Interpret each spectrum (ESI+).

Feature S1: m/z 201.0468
165.070 9 C13H9+ (loss of HCl)
166.078 26 C13H10+•
193.077 2
201.047 100 C13H10Cl+ precursor
The ion is C13H10Cl+. Estimated probability 1.00. Retention time: 192 s.

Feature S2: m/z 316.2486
144.102 2 C7H14NO2+
155.143 5 C10H19O+
216.123 1 C10H18NO4+
256.964 1
257.175 27 C14H25O4+ (loss of C3H9N)
274.892 2
316.248 100 C17H34NO4+ precursor
The ion is C17H34NO4+. Estimated probability 0.99. Retention time: 210 s.

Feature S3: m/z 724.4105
144.103 4 C7H14NO2+
173.152 4
217.193 5
381.426 4
393.083 5
469.096 6
525.178 22 C27H22FN8O3+
581.244 100 C31H30FN8O3+
637.306 53 C35H38FN8O3+ (loss of C5H13N)
C40H51FN9O3+ fits the precursor and fragments; [M+H]+ of C40H50FN9O3. Structure not assigned. Retention time: 472 s.

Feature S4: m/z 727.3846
313.121 6
369.183 35
557.207 20 C28H26FN8O4+
613.270 73 C32H34FN8O4+
614.275 12
669.331 100 C36H42FN8O4+ (loss of C2H6N2)
670.337 22
727.393 4 C38H48FN10O4+ precursor
C38H48FN10O4+ fits the precursor and fragments; [M+H]+ of C38H47FN10O4. Structure not assigned. Retention time: 480 s.

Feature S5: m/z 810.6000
146.982 35 C2H5NaO4P+
184.074 100
605.552 16 C39H73O4+
627.533 40
628.537 9
751.525 29 C41H77NaO8P+ (loss of C3H9N)
752.531 8
810.600 22 C44H86NNaO8P+ precursor
The ion is C44H86NNaO8P+. Estimated probability 0.95. Retention time: 1319 s.

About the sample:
Species: Homo sapiens
Mass spectrometer: LTQ Velos ETD
Study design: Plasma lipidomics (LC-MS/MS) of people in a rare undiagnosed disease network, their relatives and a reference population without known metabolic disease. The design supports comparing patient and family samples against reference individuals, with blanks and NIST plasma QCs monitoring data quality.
Material: blood plasma
Method: LC-MS/MS lipidomics positive mode
Clinical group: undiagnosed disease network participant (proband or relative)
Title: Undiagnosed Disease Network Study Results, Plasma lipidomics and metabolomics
